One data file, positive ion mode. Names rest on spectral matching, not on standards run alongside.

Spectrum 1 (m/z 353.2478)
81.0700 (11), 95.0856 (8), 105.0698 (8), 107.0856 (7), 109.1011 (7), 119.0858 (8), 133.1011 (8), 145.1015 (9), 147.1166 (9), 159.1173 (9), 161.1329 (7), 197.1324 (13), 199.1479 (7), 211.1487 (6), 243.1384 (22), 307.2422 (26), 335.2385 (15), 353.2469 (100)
Ion formula C24H33O2+; adduct and structure open. Class: Steroids and steroid derivatives. Confidence 1.00. Eluted at 3.6 min.
Peaks:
  81.0700: C6H9+
  95.0856: C7H11+
  105.0698: C8H9+
  107.0856: C8H11+
  109.1011: C8H13+
  119.0858: C9H11+
  133.1011: C10H13+
  145.1015: C11H13+
  147.1166: C11H15+
  159.1173: C12H15+ (loss of C12H18O2)
  161.1329: C12H17+ (loss of C12H16O2)
  197.1324: C15H17+ (loss of C9H16O2)
  199.1479: C15H19+ (loss of C9H14O2)
  211.1487: C16H19+ (loss of C8H14O2)
  243.1384: C16H19O2+ (loss of C8H14)
  307.2422: C23H31+ (loss of CH2O2)
  353.2469: C24H33O2+ precursor

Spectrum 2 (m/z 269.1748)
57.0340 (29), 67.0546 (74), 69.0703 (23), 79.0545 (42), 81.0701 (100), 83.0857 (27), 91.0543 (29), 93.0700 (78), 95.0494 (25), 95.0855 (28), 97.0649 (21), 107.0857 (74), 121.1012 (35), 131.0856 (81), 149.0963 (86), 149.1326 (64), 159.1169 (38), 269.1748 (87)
Ion formula C15H25O4+; adduct and structure open. Confidence 1.00. Eluted at 3.6 min.
Peaks:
  57.0340: C3H5O+
  67.0546: C5H7+
  69.0703: C5H9+
  79.0545: C6H7+ (loss of C9H18O4)
  81.0701: C6H9+ (loss of C9H16O4)
  83.0857: C6H11+ (loss of C9H14O4)
  91.0543: C7H7+ (loss of C8H18O4)
  93.0700: C7H9+ (loss of C8H16O4)
  95.0494: C6H7O+ (loss of C9H18O3)
  95.0855: C7H11+ (loss of C8H14O4)
  97.0649: C6H9O+ (loss of C9H16O3)
  107.0857: C8H11+ (loss of C7H14O4)
  121.1012: C9H13+ (loss of C6H12O4)
  131.0856: C10H11+ (loss of C5H14O4)
  149.0963: C10H13O+ (loss of C5H12O3)
  149.1326: C11H17+ (loss of C4H8O4)
  159.1169: C12H15+ (loss of C3H10O4)
  269.1748: C15H25O4+ precursor

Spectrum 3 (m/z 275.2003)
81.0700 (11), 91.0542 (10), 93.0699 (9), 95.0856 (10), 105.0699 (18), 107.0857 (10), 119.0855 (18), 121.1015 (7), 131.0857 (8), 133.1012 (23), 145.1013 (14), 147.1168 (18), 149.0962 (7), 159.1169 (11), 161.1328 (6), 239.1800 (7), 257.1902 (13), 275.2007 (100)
Ion formula C18H27O2+; adduct and structure open. Class: Fatty Acyls. Confidence 1.00. Eluted at 3.7 min.
Peaks:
  81.0700: C6H9+ (loss of C12H18O2)
  91.0542: C7H7+ (loss of C11H20O2)
  93.0699: C7H9+ (loss of C11H18O2)
  95.0856: C7H11+ (loss of C11H16O2)
  105.0699: C8H9+ (loss of C10H18O2)
  107.0857: C8H11+ (loss of C10H16O2)
  119.0855: C9H11+ (loss of C9H16O2)
  121.1015: C9H13+ (loss of C9H14O2)
  131.0857: C10H11+ (loss of C8H16O2)
  133.1012: C10H13+ (loss of C8H14O2)
  145.1013: C11H13+ (loss of C7H14O2)
  147.1168: C11H15+ (loss of C7H12O2)
  149.0962: C10H13O+ (loss of C8H14O)
  159.1169: C12H15+ (loss of C6H12O2)
  161.1328: C12H17+ (loss of C6H10O2)
  239.1800: C18H23+ (loss of 2 H2O)
  257.1902: C18H25O+ (loss of H2O)
  275.2007: C18H27O2+ precursor

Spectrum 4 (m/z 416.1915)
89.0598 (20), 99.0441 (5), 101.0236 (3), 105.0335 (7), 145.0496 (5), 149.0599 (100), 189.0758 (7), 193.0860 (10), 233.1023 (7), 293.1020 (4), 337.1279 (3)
Likely formula C19H26O9 ([M+NH4]+, ion C19H30NO9+). Class: Benzene and substituted derivatives. Confidence 0.99. Eluted at 3.7 min.
Possible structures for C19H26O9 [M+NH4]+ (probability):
  21% O=C(CCC(=O)OCCOCCOC(=O)c1ccccc1)OCCOCCO (in silico)
  79% not listed
Peaks:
  89.0598: C4H9O2+
  99.0441: C5H7O2+
  105.0335: C7H5O+
  145.0496: C6H9O4+
  149.0599: C9H9O2+
  189.0758: C8H13O5+
  193.0860: C11H13O3+
  233.1023: C10H17O6+ (loss of C9H13NO3)

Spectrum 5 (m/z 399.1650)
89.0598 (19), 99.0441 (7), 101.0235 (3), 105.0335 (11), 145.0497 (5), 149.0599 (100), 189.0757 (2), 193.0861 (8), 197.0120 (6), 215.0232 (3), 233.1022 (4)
Likely formula C19H26O9 ([M+H]+, ion C19H27O9+). Class: Benzene and substituted derivatives. Confidence 0.98. Eluted at 3.7 min.
Possible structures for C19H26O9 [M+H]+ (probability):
  13% O=C(CCC(=O)OCCOCCOC(=O)c1ccccc1)OCCOCCO (in silico)
  3% O=C(O)CCC(=O)OCCOCCOCCOCCOC(=O)c1ccccc1 (in silico)
  84% not listed
Peaks:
  89.0598: C4H9O2+
  99.0441: C5H7O2+
  105.0335: C7H5O+
  145.0497: C6H9O4+
  149.0599: C9H9O2+
  193.0861: C11H13O3+
  233.1022: C10H17O6+ (loss of C9H10O3)

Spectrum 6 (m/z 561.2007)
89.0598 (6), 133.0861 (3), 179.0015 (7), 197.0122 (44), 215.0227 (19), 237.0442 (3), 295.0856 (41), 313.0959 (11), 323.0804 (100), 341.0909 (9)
No annotation. Eluted at 3.7 min.

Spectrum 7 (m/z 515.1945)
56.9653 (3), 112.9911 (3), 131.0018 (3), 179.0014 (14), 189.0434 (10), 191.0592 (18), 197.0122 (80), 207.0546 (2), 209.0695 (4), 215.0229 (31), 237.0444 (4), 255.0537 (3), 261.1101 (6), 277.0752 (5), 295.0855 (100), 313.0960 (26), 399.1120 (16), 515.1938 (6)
No confident match or formula. Eluted at 3.8 min.

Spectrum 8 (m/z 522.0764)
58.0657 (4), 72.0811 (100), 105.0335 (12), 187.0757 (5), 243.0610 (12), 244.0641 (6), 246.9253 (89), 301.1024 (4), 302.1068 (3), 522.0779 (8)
No confident match or formula. Eluted at 3.8 min.

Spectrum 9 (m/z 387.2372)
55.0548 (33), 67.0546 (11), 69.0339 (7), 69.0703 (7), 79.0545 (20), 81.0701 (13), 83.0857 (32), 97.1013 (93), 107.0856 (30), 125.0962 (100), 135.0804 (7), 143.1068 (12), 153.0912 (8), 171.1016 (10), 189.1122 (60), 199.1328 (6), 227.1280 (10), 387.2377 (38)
Ion formula C20H35O7+; adduct and structure open. Confidence 1.00. Eluted at 3.8 min.
Peaks:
  55.0548: C4H7+
  67.0546: C5H7+
  69.0339: C4H5O+
  69.0703: C5H9+
  79.0545: C6H7+
  81.0701: C6H9+
  83.0857: C6H11+
  97.1013: C7H13+
  107.0856: C8H11+
  125.0962: C8H13O+
  135.0804: C9H11O+
  143.1068: C8H15O2+
  153.0912: C9H13O2+
  171.1016: C9H15O3+
  189.1122: C9H17O4+ (loss of C11H18O3)
  199.1328: C11H19O3+ (loss of C9H16O4)
  227.1280: C12H19O4+ (loss of C8H16O3)
  387.2377: C20H35O7+ precursor

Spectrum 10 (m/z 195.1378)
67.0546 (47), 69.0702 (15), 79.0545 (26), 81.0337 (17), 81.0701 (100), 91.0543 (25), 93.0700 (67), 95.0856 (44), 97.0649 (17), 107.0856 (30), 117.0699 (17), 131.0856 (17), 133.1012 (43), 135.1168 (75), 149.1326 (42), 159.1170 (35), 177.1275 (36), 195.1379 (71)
Ion formula C12H19O2+; adduct and structure open. Confidence 1.00. Eluted at 3.8 min.
Peaks:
  67.0546: C5H7+ (loss of C7H12O2)
  69.0702: C5H9+ (loss of C7H10O2)
  79.0545: C6H7+ (loss of C6H12O2)
  81.0337: C5H5O+ (loss of C7H14O)
  81.0701: C6H9+ (loss of C6H10O2)
  91.0543: C7H7+ (loss of C5H12O2)
  93.0700: C7H9+ (loss of C5H10O2)
  95.0856: C7H11+ (loss of C5H8O2)
  97.0649: C6H9O+ (loss of C6H10O)
  107.0856: C8H11+ (loss of C4H8O2)
  117.0699: C9H9+ (loss of C3H10O2)
  131.0856: C10H11+ (loss of C2H8O2)
  133.1012: C10H13+ (loss of C2H6O2)
  135.1168: C10H15+ (loss of C2H4O2)
  149.1326: C11H17+ (loss of CH2O2)
  159.1170: C12H15+ (loss of 2 H2O)
  177.1275: C12H17O+ (loss of H2O)
  195.1379: C12H19O2+ precursor

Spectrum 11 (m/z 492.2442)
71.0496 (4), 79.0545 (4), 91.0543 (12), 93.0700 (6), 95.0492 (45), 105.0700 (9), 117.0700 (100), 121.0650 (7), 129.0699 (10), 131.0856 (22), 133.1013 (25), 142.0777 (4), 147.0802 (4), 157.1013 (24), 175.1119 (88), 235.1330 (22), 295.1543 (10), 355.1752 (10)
Likely formula C22H34O11 ([M+NH4]+, ion C22H38NO11+). Confidence 0.89. Eluted at 3.9 min.
Peaks:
  91.0543: C7H7+
  93.0700: C7H9+
  95.0492: C6H7O+
  105.0700: C8H9+
  117.0700: C9H9+
  121.0650: C8H9O+
  129.0699: C10H9+
  131.0856: C10H11+
  133.1013: C10H13+
  147.0802: C10H11O+
  157.1013: C12H13+
  175.1119: C12H15O+
  235.1330: C14H19O3+
  295.1543: C16H23O5+ (loss of C6H15NO6)
  355.1752: C18H27O7+ (loss of C4H11NO4)

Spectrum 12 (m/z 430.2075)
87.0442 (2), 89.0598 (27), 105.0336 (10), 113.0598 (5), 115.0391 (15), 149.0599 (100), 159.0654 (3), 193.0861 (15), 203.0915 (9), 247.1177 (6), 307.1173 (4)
Likely formula C20H28O9 ([M+NH4]+, ion C20H32NO9+). Class: Benzene and substituted derivatives. Confidence 0.95. Eluted at 3.9 min.
Possible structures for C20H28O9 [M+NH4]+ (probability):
  12% O=C(CCCC(=O)OCCOCCOC(=O)c1ccccc1)OCCOCCO (in silico)
  88% not listed
Peaks:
  89.0598: C4H9O2+
  105.0336: C7H5O+
  113.0598: C6H9O2+
  115.0391: C5H7O3+
  149.0599: C9H9O2+
  193.0861: C11H13O3+
  203.0915: C9H15O5+
  247.1177: C11H19O6+ (loss of C9H13NO3)

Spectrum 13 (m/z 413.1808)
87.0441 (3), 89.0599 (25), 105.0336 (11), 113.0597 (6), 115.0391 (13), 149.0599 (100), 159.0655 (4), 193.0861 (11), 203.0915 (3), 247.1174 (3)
Likely formula C20H28O9 ([M+H]+, ion C20H29O9+). Class: Benzene and substituted derivatives. Confidence 0.82. Eluted at 3.9 min.
Peaks:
  89.0599: C4H9O2+
  105.0336: C7H5O+
  113.0597: C6H9O2+
  115.0391: C5H7O3+
  149.0599: C9H9O2+
  193.0861: C11H13O3+

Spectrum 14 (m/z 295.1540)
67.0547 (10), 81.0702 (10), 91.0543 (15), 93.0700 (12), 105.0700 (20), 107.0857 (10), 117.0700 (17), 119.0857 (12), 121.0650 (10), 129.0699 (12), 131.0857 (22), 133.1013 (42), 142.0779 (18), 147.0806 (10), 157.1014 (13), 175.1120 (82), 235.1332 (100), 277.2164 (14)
Likely formula C16H22O5 ([M+H]+, ion C16H23O5+). Confidence 0.95. Eluted at 3.9 min.
Peaks:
  67.0547: C5H7+
  81.0702: C6H9+
  91.0543: C7H7+
  93.0700: C7H9+
  105.0700: C8H9+ (loss of C8H14O5)
  107.0857: C8H11+ (loss of C8H12O5)
  117.0700: C9H9+ (loss of C7H14O5)
  119.0857: C9H11+ (loss of C7H12O5)
  121.0650: C8H9O+ (loss of C8H14O4)
  129.0699: C10H9+ (loss of C6H14O5)
  131.0857: C10H11+ (loss of C6H12O5)
  133.1013: C10H13+ (loss of C6H10O5)
  142.0779: C11H10+•
  147.0806: C10H11O+ (loss of C6H12O4)
  157.1014: C12H13+ (loss of C4H10O5)
  175.1120: C12H15O+ (loss of C4H8O4)
  235.1332: C14H19O3+ (loss of C2H4O2)

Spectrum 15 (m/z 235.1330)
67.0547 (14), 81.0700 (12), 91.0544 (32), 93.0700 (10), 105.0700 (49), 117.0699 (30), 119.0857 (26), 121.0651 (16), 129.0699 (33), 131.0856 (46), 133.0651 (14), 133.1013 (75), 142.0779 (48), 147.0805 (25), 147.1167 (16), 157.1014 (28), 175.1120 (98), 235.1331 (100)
Ion formula C14H19O3+; adduct and structure open. Confidence 1.00. Eluted at 3.9 min.
Peaks:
  67.0547: C5H7+ (loss of C9H12O3)
  81.0700: C6H9+ (loss of C8H10O3)
  91.0544: C7H7+ (loss of C7H12O3)
  93.0700: C7H9+ (loss of C7H10O3)
  105.0700: C8H9+ (loss of C6H10O3)
  117.0699: C9H9+ (loss of C5H10O3)
  119.0857: C9H11+ (loss of C5H8O3)
  121.0651: C8H9O+ (loss of C6H10O2)
  129.0699: C10H9+ (loss of C4H10O3)
  131.0856: C10H11+ (loss of C4H8O3)
  133.0651: C9H9O+ (loss of C5H10O2)
  133.1013: C10H13+ (loss of C4H6O3)
  142.0779: C11H10+•
  147.0805: C10H11O+ (loss of C4H8O2)
  147.1167: C11H15+ (loss of C3H4O3)
  157.1014: C12H13+ (loss of C2H6O3)
  175.1120: C12H15O+ (loss of C2H4O2)
  235.1331: C14H19O3+ precursor

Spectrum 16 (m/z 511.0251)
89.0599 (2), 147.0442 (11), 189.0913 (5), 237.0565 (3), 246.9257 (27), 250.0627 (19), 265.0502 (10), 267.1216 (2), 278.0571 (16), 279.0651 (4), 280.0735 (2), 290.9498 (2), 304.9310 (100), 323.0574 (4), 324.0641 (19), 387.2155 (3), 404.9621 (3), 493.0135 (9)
No annotation. Eluted at 3.9 min.

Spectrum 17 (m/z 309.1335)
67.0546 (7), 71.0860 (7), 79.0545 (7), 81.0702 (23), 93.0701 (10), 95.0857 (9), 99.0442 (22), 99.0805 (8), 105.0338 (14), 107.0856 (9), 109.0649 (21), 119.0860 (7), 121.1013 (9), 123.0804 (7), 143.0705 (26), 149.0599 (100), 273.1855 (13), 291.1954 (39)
Likely formula C16H20O6 ([M+H]+, ion C16H21O6+). Class: Benzene and substituted derivatives. Confidence 0.96. Eluted at 3.9 min.
Possible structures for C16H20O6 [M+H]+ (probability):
  21% CC(=O)CCC(=O)OCCOCCOC(=O)c1ccccc1 (in silico)
  79% not listed
Peaks:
  67.0546: C5H7+
  71.0860: C5H11+
  79.0545: C6H7+
  81.0702: C6H9+
  93.0701: C7H9+
  95.0857: C7H11+
  99.0442: C5H7O2+
  99.0805: C6H11O+
  105.0338: C7H5O+
  107.0856: C8H11+
  109.0649: C7H9O+
  119.0860: C9H11+ (loss of C7H10O6)
  121.1013: C9H13+ (loss of C7H8O6)
  123.0804: C8H11O+ (loss of C8H10O5)
  143.0705: C7H11O3+ (loss of C9H10O3)
  149.0599: C9H9O2+ (loss of C7H12O4)

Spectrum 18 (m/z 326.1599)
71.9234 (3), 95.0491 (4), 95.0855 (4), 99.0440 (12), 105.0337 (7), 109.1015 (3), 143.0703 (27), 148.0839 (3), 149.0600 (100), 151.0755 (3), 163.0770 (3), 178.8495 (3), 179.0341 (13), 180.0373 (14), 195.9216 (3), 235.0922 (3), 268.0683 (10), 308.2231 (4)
Likely formula C16H20O6 ([M+NH4]+, ion C16H24NO6+). Class: Benzene and substituted derivatives. Confidence 0.94. Eluted at 3.9 min.
Possible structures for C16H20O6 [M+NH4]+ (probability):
  20% CC(=O)CCC(=O)OCCOCCOC(=O)c1ccccc1 (in silico)
  80% not listed
Peaks:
  95.0855: C7H11+
  99.0440: C5H7O2+
  105.0337: C7H5O+
  143.0703: C7H11O3+ (loss of C9H13NO3)
  149.0600: C9H9O2+ (loss of C7H15NO4)
  179.0341: C9H7O4+ (loss of C7H17NO2)

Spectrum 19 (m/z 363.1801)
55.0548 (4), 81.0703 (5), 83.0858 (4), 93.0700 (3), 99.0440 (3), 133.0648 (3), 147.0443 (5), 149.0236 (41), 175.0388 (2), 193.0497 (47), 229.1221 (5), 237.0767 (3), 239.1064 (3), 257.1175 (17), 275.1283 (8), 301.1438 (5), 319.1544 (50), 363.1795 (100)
Ion formula C20H27O6+; adduct and structure open. Confidence 0.99. Eluted at 3.9 min.
Peaks:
  55.0548: C4H7+
  81.0703: C6H9+
  83.0858: C6H11+
  93.0700: C7H9+
  99.0440: C5H7O2+
  133.0648: C9H9O+
  147.0443: C9H7O2+
  149.0236: C8H5O3+
  175.0388: C10H7O3+ (loss of C10H20O3)
  193.0497: C10H9O4+ (loss of C10H18O2)
  229.1221: C15H17O2+ (loss of C5H10O4)
  237.0767: C12H13O5+ (loss of C8H14O)
  257.1175: C16H17O3+ (loss of C4H10O3)
  275.1283: C16H19O4+ (loss of C4H8O2)
  301.1438: C18H21O4+ (loss of C2H6O2)
  319.1544: C18H23O5+ (loss of C2H4O)
  363.1795: C20H27O6+ precursor

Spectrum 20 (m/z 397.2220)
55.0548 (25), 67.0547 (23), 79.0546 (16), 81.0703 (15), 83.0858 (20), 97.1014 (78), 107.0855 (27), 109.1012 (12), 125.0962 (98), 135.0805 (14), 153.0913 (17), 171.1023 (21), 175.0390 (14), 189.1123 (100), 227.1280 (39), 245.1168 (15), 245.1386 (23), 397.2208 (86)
Ion formula C21H33O7+; adduct and structure open. Another ion of the same compound would help confirm this. Confidence 0.90. Eluted at 3.9 min.
Peaks:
  55.0548: C4H7+
  67.0547: C5H7+
  79.0546: C6H7+
  81.0703: C6H9+
  83.0858: C6H11+
  97.1014: C7H13+
  107.0855: C8H11+
  109.1012: C8H13+
  125.0962: C8H13O+
  135.0805: C9H11O+
  153.0913: C9H13O2+
  171.1023: C9H15O3+
  175.0390: C10H7O3+
  189.1123: C9H17O4+
  227.1280: C12H19O4+ (loss of C9H14O3)
  245.1386: C12H21O5+ (loss of C9H12O2)
  397.2208: C21H33O7+ precursor

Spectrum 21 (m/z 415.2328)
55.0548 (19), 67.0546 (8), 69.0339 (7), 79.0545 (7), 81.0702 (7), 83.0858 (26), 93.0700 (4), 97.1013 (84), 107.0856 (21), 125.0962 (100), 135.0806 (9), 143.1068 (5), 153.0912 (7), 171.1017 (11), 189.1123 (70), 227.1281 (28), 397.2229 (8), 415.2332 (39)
Ion formula C21H35O8+; adduct and structure open. Confidence 0.94. Eluted at 3.9 min.
Peaks:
  55.0548: C4H7+
  67.0546: C5H7+
  69.0339: C4H5O+
  79.0545: C6H7+
  81.0702: C6H9+
  83.0858: C6H11+
  93.0700: C7H9+
  97.1013: C7H13+
  107.0856: C8H11+
  125.0962: C8H13O+
  135.0806: C9H11O+
  143.1068: C8H15O2+
  153.0912: C9H13O2+
  171.1017: C9H15O3+
  189.1123: C9H17O4+
  227.1281: C12H19O4+ (loss of C9H16O4)
  397.2229: C21H33O7+ (loss of H2O)
  415.2332: C21H35O8+ precursor

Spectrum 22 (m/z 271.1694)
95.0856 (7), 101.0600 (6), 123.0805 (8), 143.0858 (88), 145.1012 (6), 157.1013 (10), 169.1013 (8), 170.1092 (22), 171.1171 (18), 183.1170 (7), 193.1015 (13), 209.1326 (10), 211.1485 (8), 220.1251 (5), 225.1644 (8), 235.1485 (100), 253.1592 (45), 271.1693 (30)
Ion formula C18H23O2+; adduct and structure open. Confidence 0.99. Eluted at 4.0 min.
Peaks:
  95.0856: C7H11+ (loss of C11H12O2)
  101.0600: C5H9O2+ (loss of C13H14)
  123.0805: C8H11O+ (loss of C10H12O)
  143.0858: C11H11+ (loss of C7H12O2)
  145.1012: C11H13+ (loss of C7H10O2)
  157.1013: C12H13+ (loss of C6H10O2)
  169.1013: C13H13+ (loss of C5H10O2)
  170.1092: C13H14+•
  171.1171: C13H15+ (loss of C5H8O2)
  183.1170: C14H15+ (loss of C4H8O2)
  193.1015: C15H13+ (loss of C3H10O2)
  209.1326: C16H17+ (loss of C2H6O2)
  211.1485: C16H19+ (loss of C2H4O2)
  225.1644: C17H21+ (loss of CH2O2)
  235.1485: C18H19+ (loss of 2 H2O)
  253.1592: C18H21O+ (loss of H2O)
  271.1693: C18H23O2+ precursor

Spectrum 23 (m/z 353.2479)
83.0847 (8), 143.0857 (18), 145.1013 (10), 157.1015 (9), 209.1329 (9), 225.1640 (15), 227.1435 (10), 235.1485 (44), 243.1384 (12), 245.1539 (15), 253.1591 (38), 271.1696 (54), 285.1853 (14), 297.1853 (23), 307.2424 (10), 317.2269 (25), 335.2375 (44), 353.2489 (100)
Ion formula C24H33O2+; adduct and structure open. Class: Steroids and steroid derivatives. Confidence 0.99. Eluted at 4.0 min.
Peaks:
  83.0847: C6H11+
  143.0857: C11H11+
  145.1013: C11H13+
  157.1015: C12H13+ (loss of C12H20O2)
  209.1329: C16H17+ (loss of C8H16O2)
  225.1640: C17H21+ (loss of C7H12O2)
  227.1435: C16H19O+ (loss of C8H14O)
  235.1485: C18H19+ (loss of C6H14O2)
  243.1384: C16H19O2+ (loss of C8H14)
  245.1539: C16H21O2+ (loss of C8H12)
  253.1591: C18H21O+ (loss of C6H12O)
  271.1696: C18H23O2+ (loss of C6H10)
  285.1853: C19H25O2+ (loss of C5H8)
  297.1853: C20H25O2+ (loss of C4H8)
  307.2424: C23H31+ (loss of CH2O2)
  317.2269: C24H29+ (loss of 2 H2O)
  335.2375: C24H31O+ (loss of H2O)
  353.2489: C24H33O2+ precursor

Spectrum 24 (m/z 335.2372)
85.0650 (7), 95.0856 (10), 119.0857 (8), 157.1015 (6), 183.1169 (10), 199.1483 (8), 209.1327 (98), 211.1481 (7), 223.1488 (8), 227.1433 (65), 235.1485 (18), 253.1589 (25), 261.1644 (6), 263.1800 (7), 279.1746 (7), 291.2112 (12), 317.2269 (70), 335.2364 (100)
Tentative composition C24H31O+. Confidence 0.85. Eluted at 4.0 min.
Peaks:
  85.0650: C5H9O+
  95.0856: C7H11+
  119.0857: C9H11+
  157.1015: C12H13+ (loss of C12H18O)
  183.1169: C14H15+ (loss of C10H16O)
  199.1483: C15H19+ (loss of C9H12O)
  209.1327: C16H17+ (loss of C8H14O)
  211.1481: C16H19+ (loss of C8H12O)
  223.1488: C17H19+ (loss of C7H12O)
  227.1433: C16H19O+ (loss of C8H12)
  235.1485: C18H19+ (loss of C6H12O)
  253.1589: C18H21O+ (loss of C6H10)
  261.1644: C20H21+ (loss of C4H10O)
  263.1800: C20H23+ (loss of C4H8O)
  279.1746: C20H23O+ (loss of C4H8)
  291.2112: C22H27+ (loss of C2H4O)
  317.2269: C24H29+ (loss of H2O)
  335.2364: C24H31O+ precursor

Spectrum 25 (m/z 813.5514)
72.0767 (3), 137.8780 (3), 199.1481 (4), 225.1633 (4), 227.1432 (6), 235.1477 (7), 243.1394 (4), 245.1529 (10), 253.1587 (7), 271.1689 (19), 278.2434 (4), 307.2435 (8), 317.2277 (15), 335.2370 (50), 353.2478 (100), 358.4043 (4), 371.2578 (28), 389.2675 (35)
Ion formula C48H77O10+; adduct and structure open. Class: Steroids and steroid derivatives. Confidence 1.00. Eluted at 4.0 min.
Peaks:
  199.1481: C15H19+
  225.1633: C17H21+
  227.1432: C16H19O+
  235.1477: C18H19+
  245.1529: C16H21O2+
  253.1587: C18H21O+
  271.1689: C18H23O2+
  317.2277: C24H29+
  335.2370: C24H31O+
  353.2478: C24H33O2+
  371.2578: C24H35O3+

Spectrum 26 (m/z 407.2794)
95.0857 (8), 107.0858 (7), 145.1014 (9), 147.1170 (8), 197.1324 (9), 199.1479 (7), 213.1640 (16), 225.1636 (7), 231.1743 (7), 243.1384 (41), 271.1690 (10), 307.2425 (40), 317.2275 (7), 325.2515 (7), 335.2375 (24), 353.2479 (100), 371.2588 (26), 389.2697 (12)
Level 2: 3-alpha-7-beta-12-keto | C24H38O5 | [M+H]+ | CC(CCC(=O)O)C1CCC2C3C(O)CC4CC(O)CCC4(C)C3CC(=O)C12C. Class: Lipids and lipid-like molecules > Steroids and steroid derivatives. Eluted at 4.0 min.
Peaks:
  95.0857: C7H11+
  107.0858: C8H11+
  145.1014: C11H13+
  147.1170: C11H15+
  197.1324: C15H17+
  199.1479: C15H19+
  213.1640: C16H21+ (loss of C8H18O5)
  231.1743: C16H23O+ (loss of C8H16O4)
  307.2425: C23H31+ (loss of CH8O5)
  317.2275: C24H29+ (loss of H10O5)
  335.2375: C24H31O+ (loss of H8O4)
  353.2479: C24H33O2+ (loss of 3 H2O)
  371.2588: C24H35O3+ (loss of 2 H2O)
  389.2697: C24H37O4+ (loss of H2O)

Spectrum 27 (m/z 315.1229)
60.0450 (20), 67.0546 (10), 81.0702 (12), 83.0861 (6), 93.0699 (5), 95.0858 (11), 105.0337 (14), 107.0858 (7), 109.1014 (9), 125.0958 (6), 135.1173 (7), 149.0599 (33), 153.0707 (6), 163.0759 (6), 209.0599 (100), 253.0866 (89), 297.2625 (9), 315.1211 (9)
Likely formula C18H18O5 ([M+H]+, ion C18H19O5+). Class: Benzene and substituted derivatives. Confidence 0.97. Eluted at 4.0 min.
Possible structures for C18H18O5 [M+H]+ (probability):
  13% O=C(OCCOCCO)c1ccc(C(=O)c2ccccc2)cc1 (in silico)
  87% not listed
Peaks:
  67.0546: C5H7+
  81.0702: C6H9+
  83.0861: C6H11+
  93.0699: C7H9+
  95.0858: C7H11+
  105.0337: C7H5O+
  107.0858: C8H11+
  109.1014: C8H13+
  125.0958: C8H13O+ (loss of C10H6O4)
  135.1173: C10H15+ (loss of C8H4O5)
  149.0599: C9H9O2+ (loss of C9H10O3)
  153.0707: C12H9+ (loss of C6H10O5)
  163.0759: C10H11O2+ (loss of C8H8O3)
  209.0599: C14H9O2+ (loss of C4H10O3)
  253.0866: C16H13O3+ (loss of C2H6O2)
  315.1211: C18H19O5+ precursor

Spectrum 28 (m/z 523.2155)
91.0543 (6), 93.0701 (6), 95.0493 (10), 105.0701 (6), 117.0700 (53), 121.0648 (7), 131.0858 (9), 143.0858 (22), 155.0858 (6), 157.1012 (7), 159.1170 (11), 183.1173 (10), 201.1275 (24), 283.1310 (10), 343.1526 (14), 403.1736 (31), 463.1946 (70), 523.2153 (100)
Likely formula C24H36O11 ([M+Na]+, ion C24H36NaO11+). Confidence 0.97. Eluted at 4.1 min.
Peaks:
  91.0543: C7H7+
  93.0701: C7H9+
  95.0493: C6H7O+
  105.0701: C8H9+
  117.0700: C9H9+
  121.0648: C8H9O+
  131.0858: C10H11+
  143.0858: C11H11+
  155.0858: C12H11+
  157.1012: C12H13+
  159.1170: C12H15+
  183.1173: C14H15+
  201.1275: C14H17O+
  283.1310: C16H20NaO3+
  343.1526: C18H24NaO5+ (loss of C6H12O6)
  403.1736: C20H28NaO7+ (loss of C4H8O4)
  463.1946: C22H32NaO9+ (loss of C2H4O2)
  523.2153: C24H36NaO11+ precursor

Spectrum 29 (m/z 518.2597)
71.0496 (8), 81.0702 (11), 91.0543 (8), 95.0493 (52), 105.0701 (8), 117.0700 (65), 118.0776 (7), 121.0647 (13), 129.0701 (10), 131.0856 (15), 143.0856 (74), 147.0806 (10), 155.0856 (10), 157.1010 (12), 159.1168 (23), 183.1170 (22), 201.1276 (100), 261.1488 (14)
Likely formula C24H36O11 ([M+NH4]+, ion C24H40NO11+). Confidence 0.96. Eluted at 4.1 min.
Peaks:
  71.0496: C4H7O+
  81.0702: C6H9+
  91.0543: C7H7+
  95.0493: C6H7O+
  105.0701: C8H9+
  117.0700: C9H9+
  121.0647: C8H9O+
  129.0701: C10H9+
  131.0856: C10H11+
  143.0856: C11H11+
  147.0806: C10H11O+
  155.0856: C12H11+
  157.1010: C12H13+
  159.1168: C12H15+
  183.1170: C14H15+
  201.1276: C14H17O+
  261.1488: C16H21O3+

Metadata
Sample origin: Homo sapiens
MS platform: Q Exactive
Preparation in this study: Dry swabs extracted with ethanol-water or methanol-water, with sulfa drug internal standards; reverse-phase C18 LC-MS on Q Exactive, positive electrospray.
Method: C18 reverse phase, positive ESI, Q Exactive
Material: feces swab
Treatment: bacteriophage therapy with antibiotics
Clinical group: Staphylococcus aureus device infection
Time: day 26
Extract: ethanol-water (9:1)
Dataset: Bacteriophage
Tags: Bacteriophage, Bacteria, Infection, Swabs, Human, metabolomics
